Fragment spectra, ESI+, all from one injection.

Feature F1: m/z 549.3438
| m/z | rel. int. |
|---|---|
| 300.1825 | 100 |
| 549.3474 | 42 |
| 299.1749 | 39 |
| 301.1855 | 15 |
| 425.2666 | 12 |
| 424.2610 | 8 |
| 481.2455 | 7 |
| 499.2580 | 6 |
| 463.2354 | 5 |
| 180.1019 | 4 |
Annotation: No confident match or formula. Retention 3.7 min.

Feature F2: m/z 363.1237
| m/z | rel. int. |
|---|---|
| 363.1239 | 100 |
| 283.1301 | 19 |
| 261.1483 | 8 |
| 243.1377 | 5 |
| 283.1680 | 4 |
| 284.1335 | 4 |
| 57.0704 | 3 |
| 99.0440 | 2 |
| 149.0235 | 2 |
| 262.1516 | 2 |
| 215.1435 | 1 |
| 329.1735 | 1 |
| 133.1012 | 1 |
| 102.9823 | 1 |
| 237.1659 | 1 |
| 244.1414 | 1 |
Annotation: C17H24NaO5S+; most likely C17H24O5S as [M+Na]+. No structure assigned. This ion alone may not settle the call. Retention 3.8 min.
Assigned peaks: 363.1239: precursor; 283.1680: C17H24NaO2+ loss of SO3; 283.1301: C16H20NaO3+ loss of CH4O2S; 261.1483: C16H21O3+; 215.1435: C15H19O+; 149.0235: C8H5O3+; 133.1012: C10H13+; 102.9823: CH4NaO2S+; 99.0440: C5H7O2+; 57.0704: C4H9+

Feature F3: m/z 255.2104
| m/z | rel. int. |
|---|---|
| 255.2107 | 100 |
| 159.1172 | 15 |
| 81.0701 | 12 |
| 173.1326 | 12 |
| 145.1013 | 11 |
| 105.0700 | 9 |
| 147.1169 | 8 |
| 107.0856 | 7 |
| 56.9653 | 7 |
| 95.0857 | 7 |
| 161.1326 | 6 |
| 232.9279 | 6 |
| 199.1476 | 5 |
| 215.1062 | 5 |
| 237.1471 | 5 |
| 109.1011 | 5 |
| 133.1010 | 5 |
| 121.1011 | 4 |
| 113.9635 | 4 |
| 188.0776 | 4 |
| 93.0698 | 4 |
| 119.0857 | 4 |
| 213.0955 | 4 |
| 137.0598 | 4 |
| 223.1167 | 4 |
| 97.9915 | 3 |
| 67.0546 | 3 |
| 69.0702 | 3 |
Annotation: Composition C19H27+; not identified further. Class: Steroids and steroid derivatives. Retention 4.0 min.
Assigned peaks: 255.2107: precursor; 199.1476: C15H19+ loss of C4H8; 173.1326: C13H17+ loss of C6H10; 161.1326: C12H17+ loss of C7H10; 159.1172: C12H15+ loss of C7H12; 147.1169: C11H15+; 145.1013: C11H13+; 133.1010: C10H13+; 121.1011: C9H13+; 119.0857: C9H11+; 109.1011: C8H13+; 107.0856: C8H11+; 105.0700: C8H9+; 95.0857: C7H11+; 93.0698: C7H9+; 81.0701: C6H9+; 69.0702: C5H9+; 67.0546: C5H7+

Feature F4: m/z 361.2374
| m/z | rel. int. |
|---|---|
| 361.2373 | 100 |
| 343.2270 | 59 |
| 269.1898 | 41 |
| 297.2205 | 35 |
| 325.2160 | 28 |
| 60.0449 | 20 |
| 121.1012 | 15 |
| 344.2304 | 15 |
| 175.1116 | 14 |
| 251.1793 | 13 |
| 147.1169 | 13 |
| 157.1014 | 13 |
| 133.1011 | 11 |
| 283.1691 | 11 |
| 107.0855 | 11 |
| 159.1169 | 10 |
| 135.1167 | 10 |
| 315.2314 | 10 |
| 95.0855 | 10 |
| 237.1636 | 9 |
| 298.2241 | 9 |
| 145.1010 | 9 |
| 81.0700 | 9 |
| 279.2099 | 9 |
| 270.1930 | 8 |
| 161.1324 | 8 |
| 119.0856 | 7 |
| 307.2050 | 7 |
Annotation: Composition C22H33O4+; not identified further. Retention 3.7 min.
Ranked candidates for C22H32O4 [M+H]+: CC(C(=O)O)C1CCC2C3CCC4CC5CCC4(C)C3(O5)C(=O)CC12C: 12%; CC1C(=O)OC2CC3C4CC(=O)C5CC(O)CCC5(C)C4CCC3(C)C21 (in silico): 6%; CC1C(=O)OC2C(O)C3C4CCC5CC6OC6CC5(C)C4CCC3(C)C12: 4%; something else: 78%
Assigned peaks: 361.2373: precursor; 343.2270: C22H31O3+ loss of H2O; 325.2160: C22H29O2+ loss of 2 H2O; 315.2314: C21H31O2+ loss of CH2O2; 307.2050: C22H27O+ loss of 3 H2O; 297.2205: C21H29O+ loss of CH2O2 + H2O; 283.1691: C19H23O2+ loss of C3H10O2; 279.2099: C21H27+ loss of CH6O4; 269.1898: C19H25O+ loss of C3H8O3; 251.1793: C19H23+; 175.1116: C12H15O+; 161.1324: C12H17+; 159.1169: C12H15+; 157.1014: C12H13+; 147.1169: C11H15+; 145.1010: C11H13+; 135.1167: C10H15+; 133.1011: C10H13+; 121.1012: C9H13+; 119.0856: C9H11+; 107.0855: C8H11+; 95.0855: C7H11+; 81.0700: C6H9+

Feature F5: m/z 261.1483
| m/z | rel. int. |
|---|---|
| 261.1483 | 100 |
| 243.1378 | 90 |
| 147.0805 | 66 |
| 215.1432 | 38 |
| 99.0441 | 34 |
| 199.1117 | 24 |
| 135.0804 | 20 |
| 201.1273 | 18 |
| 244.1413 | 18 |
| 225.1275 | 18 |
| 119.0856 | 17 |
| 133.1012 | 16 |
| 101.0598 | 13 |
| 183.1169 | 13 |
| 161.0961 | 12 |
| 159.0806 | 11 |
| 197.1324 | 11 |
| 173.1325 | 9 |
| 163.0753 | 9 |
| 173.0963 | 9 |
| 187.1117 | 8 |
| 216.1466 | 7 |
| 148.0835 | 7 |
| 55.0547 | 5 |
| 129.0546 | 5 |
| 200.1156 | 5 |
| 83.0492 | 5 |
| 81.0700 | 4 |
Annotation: Composition C16H21O3+; not identified further. Retention 3.7 min.
Assigned peaks: 261.1483: precursor; 243.1378: C16H19O2+ loss of H2O; 225.1275: C16H17O+ loss of 2 H2O; 215.1432: C15H19O+ loss of CH2O2; 201.1273: C14H17O+ loss of C2H4O2; 199.1117: C14H15O+ loss of C2H6O2; 197.1324: C15H17+ loss of CH2O2 + H2O; 187.1117: C13H15O+ loss of C3H6O2; 183.1169: C14H15+ loss of C2H6O3; 173.1325: C13H17+ loss of C3H4O3; 173.0963: C12H13O+ loss of C4H8O2; 163.0753: C10H11O2+ loss of C6H10O; 161.0961: C11H13O+; 159.0806: C11H11O+; 147.0805: C10H11O+; 135.0804: C9H11O+; 133.1012: C10H13+; 129.0546: C6H9O3+; 119.0856: C9H11+; 101.0598: C5H9O2+; 99.0441: C5H7O2+; 83.0492: C5H7O+; 81.0700: C6H9+; 55.0547: C4H7+

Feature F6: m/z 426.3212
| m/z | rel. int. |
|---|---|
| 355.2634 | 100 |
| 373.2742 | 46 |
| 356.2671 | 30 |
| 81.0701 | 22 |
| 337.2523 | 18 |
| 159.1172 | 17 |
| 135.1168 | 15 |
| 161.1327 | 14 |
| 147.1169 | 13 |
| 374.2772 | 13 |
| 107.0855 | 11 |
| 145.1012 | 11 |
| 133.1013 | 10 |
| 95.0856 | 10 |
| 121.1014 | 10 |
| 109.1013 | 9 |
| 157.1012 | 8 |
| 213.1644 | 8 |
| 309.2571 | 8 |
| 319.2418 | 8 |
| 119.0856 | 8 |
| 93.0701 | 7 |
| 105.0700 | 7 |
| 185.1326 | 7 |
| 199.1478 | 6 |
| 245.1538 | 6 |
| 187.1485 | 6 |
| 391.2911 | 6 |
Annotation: [M+NH4]+ of C24H40O5: cholic acid, CC(CCC(=O)O)C1CCC2C3C(O)CC4CC(O)CCC4(C)C3CC(O)C12C, or an isomer much like it. Class: Steroids and steroid derivatives. Retention 3.8 min.
Ranked candidates for C24H40O5 [M+NH4]+: cholic acid, CC(CCC(=O)O)C1CCC2C3C(O)CC4CC(O)CCC4(C)C3CC(O)C12C: 44%; Muricholic acid, CC(CCC(=O)O)C1CCC2C3C(O)C(O)C4CC(O)CCC4(C)C3CCC12C: 10%; CC(CCC(=O)O)C1C(O)CC2C3C(O)CC4CCCCC4(C)C3CC(O)C21C: 7%; CC(CCC(=O)O)C1CC(O)C2C3CCC4CC(O)CCC4(C)C3C(O)CC12C: 5%; 1,3,12-Trihydroxycholan-24-oic acid, CC(CCC(=O)O)C1CCC2C3CCC4CC(O)CC(O)C4(C)C3CC(O)C12C: 4%; something else: 30%
Assigned peaks: 373.2742: C24H37O3+ loss of 2 H2O + NH3; 355.2634: C24H35O2+ loss of H9NO3; 337.2523: C24H33O+ loss of H11NO4; 309.2571: C23H33+; 213.1644: C16H21+; 199.1478: C15H19+; 187.1485: C14H19+; 185.1326: C14H17+; 161.1327: C12H17+; 159.1172: C12H15+; 157.1012: C12H13+; 147.1169: C11H15+; 145.1012: C11H13+; 135.1168: C10H15+; 133.1013: C10H13+; 121.1014: C9H13+; 119.0856: C9H11+; 109.1013: C8H13+; 107.0855: C8H11+; 105.0700: C8H9+; 95.0856: C7H11+; 93.0701: C7H9+; 81.0701: C6H9+

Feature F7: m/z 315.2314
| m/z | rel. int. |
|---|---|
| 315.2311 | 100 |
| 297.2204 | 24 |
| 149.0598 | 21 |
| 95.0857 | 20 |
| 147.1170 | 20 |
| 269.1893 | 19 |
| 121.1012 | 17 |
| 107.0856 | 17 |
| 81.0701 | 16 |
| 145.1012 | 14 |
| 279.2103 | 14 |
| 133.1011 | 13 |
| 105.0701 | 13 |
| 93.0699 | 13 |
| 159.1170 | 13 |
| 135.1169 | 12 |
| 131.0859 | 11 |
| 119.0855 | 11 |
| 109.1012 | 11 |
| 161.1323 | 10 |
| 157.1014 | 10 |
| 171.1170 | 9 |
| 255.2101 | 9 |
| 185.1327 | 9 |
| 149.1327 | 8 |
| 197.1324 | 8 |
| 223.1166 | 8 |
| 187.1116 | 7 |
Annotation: Composition C21H31O2+; not identified further. Class: Steroids and steroid derivatives. Retention 3.7 min.
Assigned peaks: 315.2311: precursor; 297.2204: C21H29O+ loss of H2O; 279.2103: C21H27+ loss of 2 H2O; 269.1893: C19H25O+ loss of C2H6O; 255.2101: C19H27+ loss of C2H4O2; 197.1324: C15H17+; 187.1116: C13H15O+; 185.1327: C14H17+; 171.1170: C13H15+; 161.1323: C12H17+; 159.1170: C12H15+; 157.1014: C12H13+; 149.1327: C11H17+; 149.0598: C9H9O2+; 147.1170: C11H15+; 145.1012: C11H13+; 135.1169: C10H15+; 133.1011: C10H13+; 131.0859: C10H11+; 121.1012: C9H13+; 119.0855: C9H11+; 109.1012: C8H13+; 107.0856: C8H11+; 105.0701: C8H9+; 95.0857: C7H11+; 93.0699: C7H9+; 81.0701: C6H9+

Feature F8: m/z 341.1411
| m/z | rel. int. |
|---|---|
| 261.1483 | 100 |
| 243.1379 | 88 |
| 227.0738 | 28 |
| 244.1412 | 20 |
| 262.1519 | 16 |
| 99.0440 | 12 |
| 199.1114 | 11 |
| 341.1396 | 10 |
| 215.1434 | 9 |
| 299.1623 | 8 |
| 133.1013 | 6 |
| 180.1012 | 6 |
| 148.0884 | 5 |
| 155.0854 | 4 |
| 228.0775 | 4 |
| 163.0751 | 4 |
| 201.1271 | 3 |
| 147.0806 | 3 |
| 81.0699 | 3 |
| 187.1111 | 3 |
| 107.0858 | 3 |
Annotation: Composition C17H25O5S+; not identified further. This ion alone may not settle the call. Retention 3.8 min.
Assigned peaks: 341.1396: precursor; 261.1483: C16H21O3+ loss of CH4O2S; 243.1379: C16H19O2+ loss of CH6O3S; 227.0738: C11H15O3S+; 215.1434: C15H19O+; 199.1114: C14H15O+; 133.1013: C10H13+; 99.0440: C5H7O2+

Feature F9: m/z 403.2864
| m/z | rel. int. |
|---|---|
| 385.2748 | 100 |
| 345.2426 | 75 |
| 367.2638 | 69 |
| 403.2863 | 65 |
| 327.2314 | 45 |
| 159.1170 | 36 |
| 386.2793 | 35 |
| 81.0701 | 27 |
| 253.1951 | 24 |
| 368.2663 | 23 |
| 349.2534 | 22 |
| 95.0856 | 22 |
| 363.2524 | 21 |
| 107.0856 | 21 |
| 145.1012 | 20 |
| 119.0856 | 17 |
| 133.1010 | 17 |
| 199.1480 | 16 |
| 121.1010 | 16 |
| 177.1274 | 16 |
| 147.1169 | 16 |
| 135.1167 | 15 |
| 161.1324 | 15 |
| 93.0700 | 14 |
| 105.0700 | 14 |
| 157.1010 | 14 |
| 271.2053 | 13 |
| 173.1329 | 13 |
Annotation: Composition C25H39O4+; not identified further. Class: Steroids and steroid derivatives. Retention 4.0 min.
Assigned peaks: 403.2863: precursor; 385.2748: C25H37O3+ loss of H2O; 367.2638: C25H35O2+ loss of 2 H2O; 363.2524: C22H35O4+ loss of C3H4; 349.2534: C25H33O+ loss of 3 H2O; 345.2426: C22H33O3+ loss of C3H6O; 327.2314: C22H31O2+ loss of C3H8O2; 271.2053: C19H27O+; 253.1951: C19H25+; 199.1480: C15H19+; 177.1274: C12H17O+; 173.1329: C13H17+; 161.1324: C12H17+; 159.1170: C12H15+; 157.1010: C12H13+; 147.1169: C11H15+; 145.1012: C11H13+; 135.1167: C10H15+; 133.1010: C10H13+; 121.1010: C9H13+; 119.0856: C9H11+; 107.0856: C8H11+; 105.0700: C8H9+; 95.0856: C7H11+; 93.0700: C7H9+; 81.0701: C6H9+

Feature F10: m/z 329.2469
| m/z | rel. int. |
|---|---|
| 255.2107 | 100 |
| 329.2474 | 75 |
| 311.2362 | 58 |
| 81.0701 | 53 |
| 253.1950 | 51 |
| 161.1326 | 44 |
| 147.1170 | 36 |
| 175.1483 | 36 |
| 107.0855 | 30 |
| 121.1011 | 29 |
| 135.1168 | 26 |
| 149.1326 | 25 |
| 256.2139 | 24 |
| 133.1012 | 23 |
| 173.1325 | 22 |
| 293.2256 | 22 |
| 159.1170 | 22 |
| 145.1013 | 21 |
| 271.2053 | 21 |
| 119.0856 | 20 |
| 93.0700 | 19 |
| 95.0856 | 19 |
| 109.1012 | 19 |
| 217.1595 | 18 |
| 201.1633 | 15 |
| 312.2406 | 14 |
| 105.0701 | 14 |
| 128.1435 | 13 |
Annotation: Composition C22H33O2+; not identified further. Retention 3.9 min.
Assigned peaks: 329.2474: precursor; 311.2362: C22H31O+ loss of H2O; 293.2256: C22H29+ loss of 2 H2O; 271.2053: C19H27O+ loss of C3H6O; 255.2107: C19H27+ loss of C3H6O2; 253.1950: C19H25+ loss of C3H8O2; 217.1595: C15H21O+; 201.1633: C15H21+; 175.1483: C13H19+; 173.1325: C13H17+; 161.1326: C12H17+; 159.1170: C12H15+; 149.1326: C11H17+; 147.1170: C11H15+; 145.1013: C11H13+; 135.1168: C10H15+; 133.1012: C10H13+; 121.1011: C9H13+; 119.0856: C9H11+; 109.1012: C8H13+; 107.0855: C8H11+; 105.0701: C8H9+; 95.0856: C7H11+; 93.0700: C7H9+; 81.0701: C6H9+

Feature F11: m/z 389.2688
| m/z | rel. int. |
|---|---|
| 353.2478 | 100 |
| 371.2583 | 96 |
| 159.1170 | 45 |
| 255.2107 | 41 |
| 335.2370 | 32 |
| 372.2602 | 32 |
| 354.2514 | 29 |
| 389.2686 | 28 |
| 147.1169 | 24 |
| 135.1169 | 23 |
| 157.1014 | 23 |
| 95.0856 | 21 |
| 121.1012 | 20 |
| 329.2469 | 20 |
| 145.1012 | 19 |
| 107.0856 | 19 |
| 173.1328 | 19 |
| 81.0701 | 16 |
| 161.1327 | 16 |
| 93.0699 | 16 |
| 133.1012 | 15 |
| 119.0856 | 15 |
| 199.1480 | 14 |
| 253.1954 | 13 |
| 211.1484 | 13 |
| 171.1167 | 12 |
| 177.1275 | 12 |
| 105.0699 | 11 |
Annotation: Composition C24H37O4+; not identified further. Retention 3.9 min.
Assigned peaks: 389.2686: precursor; 371.2583: C24H35O3+ loss of H2O; 353.2478: C24H33O2+ loss of 2 H2O; 335.2370: C24H31O+ loss of 3 H2O; 329.2469: C22H33O2+ loss of C2H4O2; 255.2107: C19H27+; 253.1954: C19H25+; 211.1484: C16H19+; 199.1480: C15H19+; 177.1275: C12H17O+; 173.1328: C13H17+; 171.1167: C13H15+; 161.1327: C12H17+; 159.1170: C12H15+; 157.1014: C12H13+; 147.1169: C11H15+; 145.1012: C11H13+; 135.1169: C10H15+; 133.1012: C10H13+; 121.1012: C9H13+; 119.0856: C9H11+; 107.0856: C8H11+; 105.0699: C8H9+; 95.0856: C7H11+; 93.0699: C7H9+; 81.0701: C6H9+

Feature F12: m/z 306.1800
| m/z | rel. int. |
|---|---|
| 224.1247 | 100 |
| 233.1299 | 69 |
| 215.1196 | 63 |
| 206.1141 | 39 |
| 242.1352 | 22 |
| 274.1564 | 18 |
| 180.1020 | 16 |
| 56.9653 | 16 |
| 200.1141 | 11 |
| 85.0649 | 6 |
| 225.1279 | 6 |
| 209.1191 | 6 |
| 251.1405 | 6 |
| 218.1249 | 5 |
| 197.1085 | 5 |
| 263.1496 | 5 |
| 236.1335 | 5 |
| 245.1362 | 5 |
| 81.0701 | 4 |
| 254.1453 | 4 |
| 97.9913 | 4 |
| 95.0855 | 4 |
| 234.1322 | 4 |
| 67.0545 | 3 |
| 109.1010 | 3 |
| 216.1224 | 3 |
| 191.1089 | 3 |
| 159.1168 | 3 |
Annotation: Unassigned. Retention 3.9 min.

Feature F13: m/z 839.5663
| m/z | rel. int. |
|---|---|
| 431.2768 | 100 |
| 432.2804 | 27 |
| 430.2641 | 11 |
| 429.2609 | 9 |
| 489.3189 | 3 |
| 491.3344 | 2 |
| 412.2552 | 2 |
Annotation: Composition C48H80NaO10+; not identified further. Class: Steroids and steroid derivatives. Retention 3.9 min.

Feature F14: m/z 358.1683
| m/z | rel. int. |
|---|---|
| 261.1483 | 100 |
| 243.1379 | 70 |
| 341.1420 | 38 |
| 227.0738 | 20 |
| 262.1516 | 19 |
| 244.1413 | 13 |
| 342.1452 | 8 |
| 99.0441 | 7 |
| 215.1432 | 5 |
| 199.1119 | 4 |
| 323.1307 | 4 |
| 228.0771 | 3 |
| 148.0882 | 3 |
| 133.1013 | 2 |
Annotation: C17H28NO5S+; most likely C17H24O5S as [M+NH4]+. No structure assigned. Retention 3.8 min.
Assigned peaks: 341.1420: C17H25O5S+ loss of NH3; 261.1483: C16H21O3+ loss of CH7NO2S; 243.1379: C16H19O2+; 227.0738: C11H15O3S+; 215.1432: C15H19O+; 199.1119: C14H15O+; 99.0441: C5H7O2+

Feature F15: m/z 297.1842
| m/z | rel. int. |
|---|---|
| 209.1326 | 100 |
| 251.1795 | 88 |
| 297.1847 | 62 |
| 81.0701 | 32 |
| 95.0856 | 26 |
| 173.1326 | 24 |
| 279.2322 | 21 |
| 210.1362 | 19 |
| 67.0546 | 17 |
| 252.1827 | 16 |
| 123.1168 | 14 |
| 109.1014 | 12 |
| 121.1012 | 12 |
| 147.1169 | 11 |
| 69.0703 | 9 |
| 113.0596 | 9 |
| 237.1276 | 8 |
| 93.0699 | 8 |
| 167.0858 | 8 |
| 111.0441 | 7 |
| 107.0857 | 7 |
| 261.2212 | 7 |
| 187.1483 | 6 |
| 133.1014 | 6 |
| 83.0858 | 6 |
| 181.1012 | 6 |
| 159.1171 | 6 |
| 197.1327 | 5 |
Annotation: Composition C20H25O2+; not identified further. Retention 3.9 min.
Assigned peaks: 297.1847: precursor; 251.1795: C19H23+ loss of CH2O2; 237.1276: C17H17O+ loss of C3H8O; 209.1326: C16H17+ loss of C4H8O2; 197.1327: C15H17+; 187.1483: C14H19+; 181.1012: C14H13+; 173.1326: C13H17+; 167.0858: C13H11+; 159.1171: C12H15+; 147.1169: C11H15+; 133.1014: C10H13+; 123.1168: C9H15+; 121.1012: C9H13+; 113.0596: C6H9O2+; 111.0441: C6H7O2+; 109.1014: C8H13+; 107.0857: C8H11+; 95.0856: C7H11+; 93.0699: C7H9+; 83.0858: C6H11+; 81.0701: C6H9+; 69.0703: C5H9+; 67.0546: C5H7+

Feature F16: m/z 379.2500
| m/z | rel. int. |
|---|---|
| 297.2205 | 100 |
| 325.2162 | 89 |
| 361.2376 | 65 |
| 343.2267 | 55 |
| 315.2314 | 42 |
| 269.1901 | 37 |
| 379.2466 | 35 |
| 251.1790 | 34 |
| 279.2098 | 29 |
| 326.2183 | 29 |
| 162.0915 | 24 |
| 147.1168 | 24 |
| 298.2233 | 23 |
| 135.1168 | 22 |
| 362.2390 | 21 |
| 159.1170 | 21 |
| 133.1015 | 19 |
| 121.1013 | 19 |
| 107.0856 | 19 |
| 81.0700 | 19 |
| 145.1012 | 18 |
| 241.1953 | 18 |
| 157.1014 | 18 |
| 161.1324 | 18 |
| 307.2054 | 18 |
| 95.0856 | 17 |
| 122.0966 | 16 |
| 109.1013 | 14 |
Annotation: C22H35O5+; most likely C22H34O5 as [M+H]+. No structure assigned. Class: Steroids and steroid derivatives. Retention 3.7 min.
Assigned peaks: 379.2466: precursor; 361.2376: C22H33O4+ loss of H2O; 343.2267: C22H31O3+ loss of 2 H2O; 325.2162: C22H29O2+ loss of 3 H2O; 315.2314: C21H31O2+ loss of CH2O2 + H2O; 307.2054: C22H27O+ loss of H8O4; 297.2205: C21H29O+ loss of CH6O4; 279.2098: C21H27+; 269.1901: C19H25O+; 251.1790: C19H23+; 241.1953: C18H25+; 161.1324: C12H17+; 159.1170: C12H15+; 157.1014: C12H13+; 147.1168: C11H15+; 145.1012: C11H13+; 135.1168: C10H15+; 133.1015: C10H13+; 121.1013: C9H13+; 109.1013: C8H13+; 107.0856: C8H11+; 95.0856: C7H11+; 81.0700: C6H9+

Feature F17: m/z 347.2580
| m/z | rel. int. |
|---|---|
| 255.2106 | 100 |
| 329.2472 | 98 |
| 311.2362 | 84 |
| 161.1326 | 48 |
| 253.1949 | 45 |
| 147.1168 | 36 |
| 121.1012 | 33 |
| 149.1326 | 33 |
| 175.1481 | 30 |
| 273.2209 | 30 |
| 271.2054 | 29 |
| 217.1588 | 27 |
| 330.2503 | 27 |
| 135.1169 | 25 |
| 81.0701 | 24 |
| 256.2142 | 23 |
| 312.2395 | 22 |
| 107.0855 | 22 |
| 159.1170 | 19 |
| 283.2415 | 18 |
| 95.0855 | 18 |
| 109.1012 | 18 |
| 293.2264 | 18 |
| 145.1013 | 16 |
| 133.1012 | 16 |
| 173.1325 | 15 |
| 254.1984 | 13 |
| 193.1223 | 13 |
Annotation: Composition C22H35O3+; not identified further. Retention 3.9 min.
Ranked candidates: CC1C(=O)OC2CC3C4CCC5CC(O)CCC5(C)C4CCC3(C)C21 as [M+H]+: 13%; Dinordeoxycholic acid, CC(C(=O)O)C1CCC2C3CCC4CC(O)CCC4(C)C3CC(O)C12C as [M+H-H2O]+: 6%; Bis-nor-chenodeoxycholic-acid, CC(C(=O)O)C1CCC2C3C(O)CC4CC(O)CCC4(C)C3CCC12C as [M+H-H2O]+: 4%; something else: 77%
Assigned peaks: 329.2472: C22H33O2+ loss of H2O; 311.2362: C22H31O+ loss of 2 H2O; 293.2264: C22H29+ loss of 3 H2O; 283.2415: C21H31+ loss of CH2O2 + H2O; 273.2209: C19H29O+ loss of C3H6O2; 271.2054: C19H27O+ loss of C3H8O2; 255.2106: C19H27+ loss of C3H8O3; 253.1949: C19H25+ loss of C3H10O3; 217.1588: C15H21O+; 193.1223: C12H17O2+; 175.1481: C13H19+; 173.1325: C13H17+; 161.1326: C12H17+; 159.1170: C12H15+; 149.1326: C11H17+; 147.1168: C11H15+; 145.1013: C11H13+; 135.1169: C10H15+; 133.1012: C10H13+; 121.1012: C9H13+; 109.1012: C8H13+; 107.0855: C8H11+; 95.0855: C7H11+; 81.0701: C6H9+

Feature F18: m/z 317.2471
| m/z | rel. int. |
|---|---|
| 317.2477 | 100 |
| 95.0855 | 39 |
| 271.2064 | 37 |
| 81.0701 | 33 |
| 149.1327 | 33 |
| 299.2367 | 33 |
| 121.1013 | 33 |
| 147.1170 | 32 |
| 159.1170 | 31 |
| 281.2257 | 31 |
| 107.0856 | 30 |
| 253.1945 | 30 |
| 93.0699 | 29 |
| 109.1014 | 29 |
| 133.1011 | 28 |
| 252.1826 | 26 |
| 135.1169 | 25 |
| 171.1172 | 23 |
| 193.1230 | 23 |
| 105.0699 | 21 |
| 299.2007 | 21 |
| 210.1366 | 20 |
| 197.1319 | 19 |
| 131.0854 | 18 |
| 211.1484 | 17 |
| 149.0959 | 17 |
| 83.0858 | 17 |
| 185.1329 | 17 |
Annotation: Composition C21H33O2+; not identified further. Retention 3.9 min.
Ranked candidates for C21H32O2 [M+H]+: 5beta-pregnan-3,20-dione, CC(=O)C1CCC2C3CCC4CC(=O)CCC4(C)C3CCC12C: 30%; pregn-20-yne-3,17-diol, (3alpha,5beta,17alpha)-, C#CC1(O)CCC2C3CCC4CC(O)CCC4(C)C3CCC21C: 3%; something else: 67%
Assigned peaks: 317.2477: precursor; 299.2367: C21H31O+ loss of H2O; 281.2257: C21H29+ loss of 2 H2O; 271.2064: C19H27O+ loss of C2H6O; 253.1945: C19H25+ loss of C2H8O2; 193.1230: C12H17O2+; 185.1329: C14H17+; 171.1172: C13H15+; 159.1170: C12H15+; 149.1327: C11H17+; 149.0959: C10H13O+; 147.1170: C11H15+; 135.1169: C10H15+; 133.1011: C10H13+; 131.0854: C10H11+; 121.1013: C9H13+; 109.1014: C8H13+; 107.0856: C8H11+; 105.0699: C8H9+; 95.0855: C7H11+; 93.0699: C7H9+; 83.0858: C6H11+; 81.0701: C6H9+

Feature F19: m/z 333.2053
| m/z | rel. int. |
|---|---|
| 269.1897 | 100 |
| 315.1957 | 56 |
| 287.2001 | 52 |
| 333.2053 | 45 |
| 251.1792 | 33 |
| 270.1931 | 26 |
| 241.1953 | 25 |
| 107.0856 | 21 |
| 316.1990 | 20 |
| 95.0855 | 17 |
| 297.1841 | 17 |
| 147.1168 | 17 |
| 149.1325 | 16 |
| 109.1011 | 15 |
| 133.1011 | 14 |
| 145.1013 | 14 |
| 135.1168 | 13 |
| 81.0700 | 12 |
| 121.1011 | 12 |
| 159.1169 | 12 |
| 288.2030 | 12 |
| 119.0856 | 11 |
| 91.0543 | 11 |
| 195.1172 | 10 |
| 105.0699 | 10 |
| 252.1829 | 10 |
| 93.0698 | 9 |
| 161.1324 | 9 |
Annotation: Composition C20H29O4+; not identified further. Retention 3.8 min.
Assigned peaks: 333.2053: precursor; 315.1957: C20H27O3+ loss of H2O; 297.1841: C20H25O2+ loss of 2 H2O; 287.2001: C19H27O2+ loss of CH2O2; 269.1897: C19H25O+ loss of CH2O2 + H2O; 251.1792: C19H23+ loss of CH6O4; 241.1953: C18H25+ loss of C2H4O4; 161.1324: C12H17+; 159.1169: C12H15+; 149.1325: C11H17+; 147.1168: C11H15+; 145.1013: C11H13+; 135.1168: C10H15+; 133.1011: C10H13+; 121.1011: C9H13+; 119.0856: C9H11+; 109.1011: C8H13+; 107.0856: C8H11+; 105.0699: C8H9+; 95.0855: C7H11+; 93.0698: C7H9+; 91.0543: C7H7+; 81.0700: C6H9+

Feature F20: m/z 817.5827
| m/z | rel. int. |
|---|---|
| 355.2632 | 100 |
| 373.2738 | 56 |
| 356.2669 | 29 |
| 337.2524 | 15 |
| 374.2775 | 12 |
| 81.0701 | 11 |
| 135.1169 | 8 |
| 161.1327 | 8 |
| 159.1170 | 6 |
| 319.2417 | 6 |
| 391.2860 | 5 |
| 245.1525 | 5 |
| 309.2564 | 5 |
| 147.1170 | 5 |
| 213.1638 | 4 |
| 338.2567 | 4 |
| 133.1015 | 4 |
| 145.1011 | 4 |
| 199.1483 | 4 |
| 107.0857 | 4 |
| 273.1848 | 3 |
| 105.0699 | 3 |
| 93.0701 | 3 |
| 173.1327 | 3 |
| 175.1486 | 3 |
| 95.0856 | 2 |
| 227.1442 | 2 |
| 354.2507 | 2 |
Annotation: Composition C48H81O10+; not identified further. Class: Steroids and steroid derivatives. Retention 3.8 min.
Ranked candidates for C24H40O5 [2M+H]+: Muricholic acid, CC(CCC(=O)O)C1CCC2C3C(O)C(O)C4CC(O)CCC4(C)C3CCC12C: 30%; something else: 70%
Assigned peaks: 391.2860: C24H39O4+; 373.2738: C24H37O3+; 355.2632: C24H35O2+; 337.2524: C24H33O+; 319.2417: C24H31+; 309.2564: C23H33+; 245.1525: C16H21O2+; 213.1638: C16H21+; 161.1327: C12H17+; 159.1170: C12H15+; 147.1170: C11H15+; 135.1169: C10H15+; 81.0701: C6H9+

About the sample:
Organism: Rattus norvegicus
Instrument: Q Exactive
Preparation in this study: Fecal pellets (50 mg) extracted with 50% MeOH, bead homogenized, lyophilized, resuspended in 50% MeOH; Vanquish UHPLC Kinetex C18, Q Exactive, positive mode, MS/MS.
Material: feces
Data set: ONR RatStudy
